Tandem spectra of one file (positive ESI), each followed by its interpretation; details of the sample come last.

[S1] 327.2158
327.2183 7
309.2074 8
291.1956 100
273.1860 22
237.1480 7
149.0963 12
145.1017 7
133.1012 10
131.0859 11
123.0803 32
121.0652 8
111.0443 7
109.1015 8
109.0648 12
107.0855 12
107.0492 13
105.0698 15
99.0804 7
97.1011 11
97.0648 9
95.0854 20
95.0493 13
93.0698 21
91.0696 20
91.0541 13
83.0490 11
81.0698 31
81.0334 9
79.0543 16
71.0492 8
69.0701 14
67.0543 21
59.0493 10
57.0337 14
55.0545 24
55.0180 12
Ion formula C18H31O5+; adduct and structure open. (p = 1.00). tR 300 s.
Peaks:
- m/z 55.0180 C3H3O+
- m/z 55.0545 C4H7+
- m/z 57.0337 C3H5O+
- m/z 59.0493 C3H7O+
- m/z 67.0543 C5H7+
- m/z 69.0701 C5H9+
- m/z 71.0492 C4H7O+
- m/z 79.0543 C6H7+
- m/z 81.0334 C5H5O+
- m/z 81.0698 C6H9+
- m/z 83.0490 C5H7O+
- m/z 91.0541 C7H7+
- m/z 93.0698 C7H9+
- m/z 95.0493 C6H7O+
- m/z 95.0854 C7H11+
- m/z 97.0648 C6H9O+
- m/z 97.1011 C7H13+
- m/z 99.0804 C6H11O+
- m/z 105.0698 C8H9+
- m/z 107.0492 C7H7O+
- m/z 107.0855 C8H11+
- m/z 109.0648 C7H9O+
- m/z 109.1015 C8H13+
- m/z 111.0443 C6H7O2+
- m/z 121.0652 C8H9O+
- m/z 123.0803 C8H11O+
- m/z 131.0859 C10H11+
- m/z 133.1012 C10H13+
- m/z 145.1017 C11H13+
- m/z 149.0963 C10H13O+
- m/z 237.1480 C14H21O3+ (loss of C4H10O2)
- m/z 291.1956 C18H27O3+ (loss of 2 H2O)
- m/z 327.2183 C18H31O5+ (precursor)

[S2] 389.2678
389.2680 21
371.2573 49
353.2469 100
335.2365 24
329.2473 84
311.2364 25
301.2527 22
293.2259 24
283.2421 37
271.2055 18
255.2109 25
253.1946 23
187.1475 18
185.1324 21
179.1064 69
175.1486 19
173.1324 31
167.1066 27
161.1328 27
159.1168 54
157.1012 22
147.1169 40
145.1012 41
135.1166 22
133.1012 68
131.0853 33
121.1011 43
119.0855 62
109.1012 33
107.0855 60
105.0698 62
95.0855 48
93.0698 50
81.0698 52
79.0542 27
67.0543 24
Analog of 9-acetyl-17-hydroxy-10,14-dimethyl-20-oxahexacyclo[11.9.0.0<2,10>.0<4,9>.0<14, 19>.0<19,21>]docosane (CC(=O)C12CCCCC1CC1C3CC4OC45CC(O)CCC5(C)C3CCC12C); mass difference +1.9793, +O -CH2. Ion C24H37O4+, neutral C24H36O4. The scaffold is a hypothesis. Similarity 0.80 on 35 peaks. tR 301 s.
Peaks:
- m/z 67.0543 C5H7+
- m/z 79.0542 C6H7+
- m/z 81.0698 C6H9+
- m/z 93.0698 C7H9+
- m/z 95.0855 C7H11+
- m/z 105.0698 C8H9+
- m/z 107.0855 C8H11+
- m/z 109.1012 C8H13+
- m/z 119.0855 C9H11+
- m/z 121.1011 C9H13+
- m/z 131.0853 C10H11+
- m/z 133.1012 C10H13+
- m/z 135.1166 C10H15+
- m/z 145.1012 C11H13+
- m/z 147.1169 C11H15+
- m/z 157.1012 C12H13+
- m/z 159.1168 C12H15+
- m/z 161.1328 C12H17+
- m/z 173.1324 C13H17+
- m/z 175.1486 C13H19+
- m/z 179.1064 C11H15O2+
- m/z 185.1324 C14H17+
- m/z 187.1475 C14H19+
- m/z 311.2364 C22H31O+ (loss of C2H6O3)
- m/z 335.2365 C24H31O+ (loss of 3 H2O)
- m/z 353.2469 C24H33O2+ (loss of 2 H2O)
- m/z 371.2573 C24H35O3+ (loss of H2O)
- m/z 389.2680 C24H37O4+ (precursor)

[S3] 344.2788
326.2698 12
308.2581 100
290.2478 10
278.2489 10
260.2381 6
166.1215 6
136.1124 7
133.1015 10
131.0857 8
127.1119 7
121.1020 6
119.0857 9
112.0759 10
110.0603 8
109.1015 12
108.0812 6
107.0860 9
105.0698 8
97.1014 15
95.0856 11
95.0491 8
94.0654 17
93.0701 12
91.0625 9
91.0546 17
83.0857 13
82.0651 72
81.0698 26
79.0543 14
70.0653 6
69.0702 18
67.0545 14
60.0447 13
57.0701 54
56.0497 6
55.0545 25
Ion formula C19H38NO4+; adduct and structure open. (p = 0.99). tR 302 s.
Peaks:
- m/z 55.0545 C4H7+
- m/z 56.0497 C3H6N+
- m/z 57.0701 C4H9+
- m/z 60.0447 C2H6NO+
- m/z 67.0545 C5H7+
- m/z 69.0702 C5H9+
- m/z 70.0653 C4H8N+
- m/z 79.0543 C6H7+
- m/z 81.0698 C6H9+
- m/z 82.0651 C5H8N+
- m/z 83.0857 C6H11+
- m/z 91.0546 C7H7+
- m/z 93.0701 C7H9+
- m/z 94.0654 C6H8N+
- m/z 95.0491 C6H7O+
- m/z 95.0856 C7H11+
- m/z 97.1014 C7H13+
- m/z 105.0698 C8H9+
- m/z 107.0860 C8H11+
- m/z 108.0812 C7H10N+
- m/z 109.1015 C8H13+
- m/z 110.0603 C6H8NO+
- m/z 112.0759 C6H10NO+
- m/z 119.0857 C9H11+
- m/z 121.1020 C9H13+
- m/z 127.1119 C8H15O+
- m/z 131.0857 C10H11+
- m/z 133.1015 C10H13+
- m/z 136.1124 C9H14N+
- m/z 260.2381 C18H30N+ (loss of CH8O4)
- m/z 290.2478 C19H32NO+ (loss of 3 H2O)
- m/z 308.2581 C19H34NO2+ (loss of 2 H2O)
- m/z 326.2698 C19H36NO3+ (loss of H2O)

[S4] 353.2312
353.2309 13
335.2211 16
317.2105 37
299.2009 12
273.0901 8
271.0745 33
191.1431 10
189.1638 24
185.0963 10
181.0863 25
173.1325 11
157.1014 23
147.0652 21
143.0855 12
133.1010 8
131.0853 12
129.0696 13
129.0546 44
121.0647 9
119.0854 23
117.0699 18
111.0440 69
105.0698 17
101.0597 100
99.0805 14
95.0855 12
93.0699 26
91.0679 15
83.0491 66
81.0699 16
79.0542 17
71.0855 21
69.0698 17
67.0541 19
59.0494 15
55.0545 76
Ion formula C20H33O5+; adduct and structure open. (p = 1.00). tR 307 s.
Peaks:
- m/z 55.0545 C4H7+
- m/z 59.0494 C3H7O+
- m/z 67.0541 C5H7+
- m/z 69.0698 C5H9+
- m/z 71.0855 C5H11+
- m/z 79.0542 C6H7+
- m/z 81.0699 C6H9+
- m/z 83.0491 C5H7O+
- m/z 93.0699 C7H9+
- m/z 95.0855 C7H11+
- m/z 99.0805 C6H11O+
- m/z 101.0597 C5H9O2+
- m/z 105.0698 C8H9+
- m/z 111.0440 C6H7O2+
- m/z 117.0699 C9H9+
- m/z 119.0854 C9H11+
- m/z 121.0647 C8H9O+
- m/z 129.0546 C6H9O3+
- m/z 129.0696 C10H9+
- m/z 131.0853 C10H11+
- m/z 133.1010 C10H13+
- m/z 143.0855 C11H11+
- m/z 147.0652 C6H11O4+
- m/z 157.1014 C12H13+
- m/z 173.1325 C13H17+
- m/z 181.0863 C10H13O3+
- m/z 185.0963 C13H13O+
- m/z 189.1638 C14H21+
- m/z 191.1431 C13H19O+
- m/z 299.2009 C20H27O2+ (loss of 3 H2O)
- m/z 317.2105 C20H29O3+ (loss of 2 H2O)
- m/z 335.2211 C20H31O4+ (loss of H2O)
- m/z 353.2309 C20H33O5+ (precursor)

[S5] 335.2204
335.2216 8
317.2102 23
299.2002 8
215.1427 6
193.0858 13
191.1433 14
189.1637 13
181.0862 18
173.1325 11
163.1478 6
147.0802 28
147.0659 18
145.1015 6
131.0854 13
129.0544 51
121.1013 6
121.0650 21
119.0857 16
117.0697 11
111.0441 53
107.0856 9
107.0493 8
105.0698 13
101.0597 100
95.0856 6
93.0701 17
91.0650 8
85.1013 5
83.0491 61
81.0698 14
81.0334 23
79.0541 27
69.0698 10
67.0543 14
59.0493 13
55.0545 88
Ion formula C20H31O4+; adduct and structure open. (p = 1.00) May be an in-source fragment of S4. tR 308 s.
Peaks:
- m/z 55.0545 C4H7+
- m/z 59.0493 C3H7O+
- m/z 67.0543 C5H7+
- m/z 69.0698 C5H9+
- m/z 79.0541 C6H7+
- m/z 81.0334 C5H5O+
- m/z 81.0698 C6H9+
- m/z 83.0491 C5H7O+
- m/z 85.1013 C6H13+
- m/z 93.0701 C7H9+
- m/z 95.0856 C7H11+
- m/z 101.0597 C5H9O2+
- m/z 105.0698 C8H9+
- m/z 107.0493 C7H7O+
- m/z 107.0856 C8H11+
- m/z 111.0441 C6H7O2+
- m/z 117.0697 C9H9+
- m/z 119.0857 C9H11+
- m/z 121.0650 C8H9O+
- m/z 121.1013 C9H13+
- m/z 129.0544 C6H9O3+
- m/z 131.0854 C10H11+
- m/z 145.1015 C11H13+
- m/z 147.0659 C6H11O4+
- m/z 147.0802 C10H11O+
- m/z 163.1478 C12H19+
- m/z 173.1325 C13H17+
- m/z 181.0862 C10H13O3+
- m/z 189.1637 C14H21+
- m/z 191.1433 C13H19O+
- m/z 193.0858 C11H13O3+
- m/z 215.1427 C15H19O+
- m/z 299.2002 C20H27O2+ (loss of 2 H2O)
- m/z 317.2102 C20H29O3+ (loss of H2O)
- m/z 335.2216 C20H31O4+ (precursor)

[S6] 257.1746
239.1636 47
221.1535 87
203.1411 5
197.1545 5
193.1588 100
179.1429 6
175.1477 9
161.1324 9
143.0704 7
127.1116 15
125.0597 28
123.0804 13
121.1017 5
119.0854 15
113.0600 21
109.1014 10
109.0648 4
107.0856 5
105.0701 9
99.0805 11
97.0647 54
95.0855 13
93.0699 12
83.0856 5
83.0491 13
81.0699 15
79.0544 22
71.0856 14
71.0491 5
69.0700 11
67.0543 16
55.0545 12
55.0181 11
Ion formula C14H25O4+; adduct and structure open. (p = 1.00). tR 308 s.
Peaks:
- m/z 55.0181 C3H3O+
- m/z 55.0545 C4H7+
- m/z 67.0543 C5H7+
- m/z 69.0700 C5H9+
- m/z 71.0491 C4H7O+
- m/z 71.0856 C5H11+
- m/z 79.0544 C6H7+
- m/z 81.0699 C6H9+
- m/z 83.0491 C5H7O+
- m/z 83.0856 C6H11+
- m/z 93.0699 C7H9+
- m/z 95.0855 C7H11+
- m/z 97.0647 C6H9O+
- m/z 99.0805 C6H11O+
- m/z 105.0701 C8H9+
- m/z 107.0856 C8H11+
- m/z 109.0648 C7H9O+
- m/z 109.1014 C8H13+
- m/z 113.0600 C6H9O2+
- m/z 119.0854 C9H11+
- m/z 121.1017 C9H13+
- m/z 123.0804 C8H11O+
- m/z 125.0597 C7H9O2+
- m/z 127.1116 C8H15O+
- m/z 143.0704 C7H11O3+
- m/z 161.1324 C12H17+ (loss of C2H8O4)
- m/z 175.1477 C13H19+ (loss of CH6O4)
- m/z 179.1429 C12H19O+ (loss of C2H6O3)
- m/z 193.1588 C13H21O+ (loss of CH2O2 + H2O)
- m/z 221.1535 C14H21O2+ (loss of 2 H2O)
- m/z 239.1636 C14H23O3+ (loss of H2O)

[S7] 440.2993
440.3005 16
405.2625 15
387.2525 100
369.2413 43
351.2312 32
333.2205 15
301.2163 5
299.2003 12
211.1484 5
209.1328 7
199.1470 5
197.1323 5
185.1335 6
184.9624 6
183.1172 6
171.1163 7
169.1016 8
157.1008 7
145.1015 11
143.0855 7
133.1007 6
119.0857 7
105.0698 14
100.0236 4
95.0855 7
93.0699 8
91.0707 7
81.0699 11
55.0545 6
Likely formula C24H38O6 ([M+NH4]+, ion C24H42NO6+). (p = 0.94). tR 311 s.
Candidates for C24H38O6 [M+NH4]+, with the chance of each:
- CC(C=CC(=O)O)C1CCC2C3C(O)C(O)C4CC(O)CCC4(C)C3CC(O)C12C, p=0.11
- CC(CCC(=O)O)C1CCC2C3C(O)CC4CC(=O)C(O)CC4(C)C3CC(O)C12C, p=0.05
- CC(C(=O)CC(=O)O)C1CCC2C3C(O)CC4CC(O)CCC4(C)C3CC(O)C12C (in silico), p=0.04
- CC(CCC(=O)O)C1CCC2C3C(O)CC4CC(O)CCC4(C)C3(O)CC(=O)C12C, p=0.04
- other, p=0.76
Peaks:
- m/z 55.0545 C4H7+
- m/z 81.0699 C6H9+
- m/z 93.0699 C7H9+
- m/z 95.0855 C7H11+
- m/z 105.0698 C8H9+
- m/z 119.0857 C9H11+
- m/z 133.1007 C10H13+
- m/z 143.0855 C11H11+
- m/z 145.1015 C11H13+
- m/z 157.1008 C12H13+
- m/z 169.1016 C13H13+
- m/z 171.1163 C13H15+
- m/z 183.1172 C14H15+
- m/z 197.1323 C15H17+
- m/z 209.1328 C16H17+
- m/z 211.1484 C16H19+
- m/z 351.2312 C24H31O2+ (loss of H11NO4)
- m/z 369.2413 C24H33O3+ (loss of H9NO3)
- m/z 387.2525 C24H35O4+ (loss of 2 H2O + NH3)
- m/z 405.2625 C24H37O5+ (loss of H2O + NH3)
- m/z 440.3005 C24H42NO6+ (precursor)

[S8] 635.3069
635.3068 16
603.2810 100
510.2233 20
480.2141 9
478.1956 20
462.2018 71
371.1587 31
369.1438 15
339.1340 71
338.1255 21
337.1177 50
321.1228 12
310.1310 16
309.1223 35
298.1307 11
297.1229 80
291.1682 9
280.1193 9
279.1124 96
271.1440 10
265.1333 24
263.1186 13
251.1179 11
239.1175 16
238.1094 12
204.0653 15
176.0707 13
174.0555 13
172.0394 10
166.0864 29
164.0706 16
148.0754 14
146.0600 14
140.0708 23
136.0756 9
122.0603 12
Likely formula C34H42N4O8 ([M+H]+, ion C34H43N4O8+). (p = 0.93). tR 312 s.
Candidates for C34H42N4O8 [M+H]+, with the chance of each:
- CCC1=C(C)C(=O)NC1Cc1[nH]c2c(c1C)C(=O)C(C(=O)OC)C2c1[nH]c(CC2NC(=O)C(CCO)=C2C)c(C)c1CCC(=O)O (in silico), p=0.07
- C=CC1=C(C)C(Cc2[nH]c(C3c4[nH]c(CC5NC(=O)C(C)C5CCO)c(C)c4C(=O)C3C(=O)OC)c(CCC(=O)O)c2C)NC1=O (in silico), p=0.03
- other, p=0.90
Peaks:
- m/z 122.0603 C7H8NO+
- m/z 136.0756 C8H10NO+
- m/z 140.0708 C7H10NO2+
- m/z 146.0600 C9H8NO+
- m/z 148.0754 C9H10NO+
- m/z 164.0706 C9H10NO2+
- m/z 166.0864 C9H12NO2+
- m/z 172.0394 C10H6NO2+
- m/z 174.0555 C10H8NO2+
- m/z 176.0707 C10H10NO2+
- m/z 204.0653 C11H10NO3+
- m/z 238.1094 C15H14N2O+•
- m/z 239.1175 C15H15N2O+
- m/z 251.1179 C16H15N2O+
- m/z 263.1186 C17H15N2O+
- m/z 265.1333 C17H17N2O+
- m/z 271.1440 C16H19N2O2+
- m/z 279.1124 C17H15N2O2+
- m/z 297.1229 C17H17N2O3+
- m/z 298.1307 C17H18N2O3+•
- m/z 309.1223 C18H17N2O3+
- m/z 310.1310 C18H18N2O3+•
- m/z 321.1228 C19H17N2O3+
- m/z 337.1177 C19H17N2O4+
- m/z 338.1255 C19H18N2O4+•
- m/z 339.1340 C19H19N2O4+
- m/z 369.1438 C20H21N2O5+
- m/z 371.1587 C20H23N2O5+
- m/z 462.2018 C26H28N3O5+
- m/z 478.1956 C26H28N3O6+
- m/z 510.2233 C27H32N3O7+
- m/z 603.2810 C33H39N4O7+ (loss of CH4O)
- m/z 635.3068 C34H43N4O8+ (precursor)

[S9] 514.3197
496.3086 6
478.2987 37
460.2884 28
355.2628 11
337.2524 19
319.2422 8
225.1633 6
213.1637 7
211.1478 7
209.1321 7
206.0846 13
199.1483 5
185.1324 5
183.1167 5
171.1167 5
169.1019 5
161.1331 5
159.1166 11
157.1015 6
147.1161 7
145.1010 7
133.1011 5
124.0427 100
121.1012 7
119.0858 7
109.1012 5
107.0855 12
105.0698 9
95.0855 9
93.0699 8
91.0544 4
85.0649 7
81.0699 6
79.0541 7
Likely formula C27H47NO6S ([M+H]+, ion C27H48NO6S+). (p = 0.96). tR 313 s.
Candidates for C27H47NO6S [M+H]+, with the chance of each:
- CC(CCC(=O)NCCS(C)(=O)=O)C1CCC2C3C(O)CC4CC(O)CCC4(C)C3CC(O)C12C, p=0.45
- CC(CCC(=O)NCCS(C)(=O)=O)C1CCC2C3C(O)C(O)C4CC(O)CCC4(C)C3CCC12C (in silico), p=0.04
- other, p=0.51
Peaks:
- m/z 79.0541 C6H7+
- m/z 81.0699 C6H9+
- m/z 85.0649 C5H9O+
- m/z 91.0544 C7H7+
- m/z 93.0699 C7H9+
- m/z 95.0855 C7H11+
- m/z 105.0698 C8H9+
- m/z 107.0855 C8H11+
- m/z 109.1012 C8H13+
- m/z 119.0858 C9H11+
- m/z 121.1012 C9H13+
- m/z 124.0427 C3H10NO2S+
- m/z 133.1011 C10H13+
- m/z 145.1010 C11H13+
- m/z 147.1161 C11H15+
- m/z 157.1015 C12H13+
- m/z 159.1166 C12H15+
- m/z 161.1331 C12H17+
- m/z 169.1019 C13H13+
- m/z 171.1167 C13H15+
- m/z 183.1167 C14H15+
- m/z 185.1324 C14H17+
- m/z 199.1483 C15H19+
- m/z 206.0846 C8H16NO3S+
- m/z 209.1321 C16H17+
- m/z 211.1478 C16H19+
- m/z 213.1637 C16H21+
- m/z 225.1633 C17H21+
- m/z 319.2422 C24H31+
- m/z 337.2524 C24H33O+
- m/z 355.2628 C24H35O2+
- m/z 460.2884 C27H42NO3S+ (loss of 3 H2O)
- m/z 478.2987 C27H44NO4S+ (loss of 2 H2O)
- m/z 496.3086 C27H46NO5S+ (loss of H2O)

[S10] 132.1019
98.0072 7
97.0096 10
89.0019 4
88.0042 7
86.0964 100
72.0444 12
Likely formula C6H13NO2 ([M+H]+, ion C6H14NO2+). (p = 0.99). tR 314 s.
Candidates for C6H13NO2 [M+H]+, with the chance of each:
- Leucine, CC(C)CC(N)C(=O)O, p=0.13
- Isoleucine, CCC(C)C(N)C(=O)O, p=0.06
- Norleucine, CCCCC(N)C(=O)O, p=0.04
- other, p=0.77
Peaks:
- m/z 72.0444 C3H6NO+ (loss of C3H8O)
- m/z 86.0964 C5H12N+ (loss of CH2O2)

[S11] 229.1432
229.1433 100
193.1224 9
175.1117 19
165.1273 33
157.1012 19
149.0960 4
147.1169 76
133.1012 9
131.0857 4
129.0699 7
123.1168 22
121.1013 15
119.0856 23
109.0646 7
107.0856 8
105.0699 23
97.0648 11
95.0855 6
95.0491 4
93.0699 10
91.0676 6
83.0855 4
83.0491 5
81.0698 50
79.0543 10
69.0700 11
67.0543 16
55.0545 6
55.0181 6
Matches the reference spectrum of FA 12:2;O2: C12H20O4, ion [M+H]+. Only the carbons, unsaturation and extra oxygens of the chain are known. tR 315 s.
Peaks:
- m/z 55.0181 C3H3O+
- m/z 55.0545 C4H7+
- m/z 67.0543 C5H7+
- m/z 69.0700 C5H9+
- m/z 79.0543 C6H7+
- m/z 81.0698 C6H9+
- m/z 83.0491 C5H7O+
- m/z 83.0855 C6H11+
- m/z 93.0699 C7H9+
- m/z 95.0491 C6H7O+
- m/z 95.0855 C7H11+
- m/z 97.0648 C6H9O+
- m/z 105.0699 C8H9+
- m/z 107.0856 C8H11+
- m/z 109.0646 C7H9O+
- m/z 119.0856 C9H11+
- m/z 121.1013 C9H13+
- m/z 123.1168 C9H15+
- m/z 129.0699 C10H9+
- m/z 131.0857 C10H11+ (loss of C2H10O4)
- m/z 133.1012 C10H13+ (loss of C2H8O4)
- m/z 147.1169 C11H15+ (loss of CH6O4)
- m/z 157.1012 C12H13+ (loss of H8O4)
- m/z 165.1273 C11H17O+ (loss of CH2O2 + H2O)
- m/z 175.1117 C12H15O+ (loss of 3 H2O)
- m/z 193.1224 C12H17O2+ (loss of 2 H2O)
- m/z 229.1433 C12H21O4+ (precursor)

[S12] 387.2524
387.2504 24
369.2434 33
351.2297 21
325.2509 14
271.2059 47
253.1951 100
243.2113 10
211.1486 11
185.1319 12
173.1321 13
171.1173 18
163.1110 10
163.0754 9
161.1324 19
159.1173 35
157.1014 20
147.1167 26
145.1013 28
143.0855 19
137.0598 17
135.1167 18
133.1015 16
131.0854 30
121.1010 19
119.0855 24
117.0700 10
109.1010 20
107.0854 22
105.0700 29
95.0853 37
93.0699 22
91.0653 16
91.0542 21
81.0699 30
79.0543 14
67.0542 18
Ion formula C24H35O4+; adduct and structure open. Class: Steroids and steroid derivatives. (p = 1.00). tR 315 s.
Candidates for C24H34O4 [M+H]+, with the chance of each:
- Bufalin, CC12CCC(O)CC1CCC1C2CCC2(C)C(c3ccc(=O)oc3)CCC12O, p=0.06
- CC(=O)C1(C)C(=O)OC2CC3C4CC=C5CC(O)CCC5(C)C4CCC3(C)C21, p=0.06
- CC12CCC(O)CC1=CCC1C2CCC2(C)C3CC(CO)=CC(=O)OC(C3)C12, p=0.03
- other, p=0.85
Peaks:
- m/z 67.0542 C5H7+
- m/z 79.0543 C6H7+
- m/z 81.0699 C6H9+
- m/z 91.0542 C7H7+
- m/z 93.0699 C7H9+
- m/z 95.0853 C7H11+
- m/z 105.0700 C8H9+
- m/z 107.0854 C8H11+
- m/z 109.1010 C8H13+
- m/z 117.0700 C9H9+
- m/z 119.0855 C9H11+
- m/z 121.1010 C9H13+
- m/z 131.0854 C10H11+
- m/z 133.1015 C10H13+
- m/z 135.1167 C10H15+
- m/z 137.0598 C8H9O2+
- m/z 143.0855 C11H11+
- m/z 145.1013 C11H13+
- m/z 147.1167 C11H15+
- m/z 157.1014 C12H13+
- m/z 159.1173 C12H15+
- m/z 161.1324 C12H17+
- m/z 163.0754 C10H11O2+
- m/z 163.1110 C11H15O+
- m/z 171.1173 C13H15+
- m/z 173.1321 C13H17+
- m/z 185.1319 C14H17+
- m/z 211.1486 C16H19+
- m/z 243.2113 C18H27+
- m/z 253.1951 C19H25+
- m/z 271.2059 C19H27O+
- m/z 369.2434 C24H33O3+ (loss of H2O)
- m/z 387.2504 C24H35O4+ (precursor)

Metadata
Organism: Mus musculus
Mass spectrometer: Q Exactive
Preparation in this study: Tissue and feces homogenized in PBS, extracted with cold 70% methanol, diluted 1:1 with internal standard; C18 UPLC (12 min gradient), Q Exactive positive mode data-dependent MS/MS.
Extract: 70% methanol
Material: cecum
Title: BAAT knockout mouse metabolome
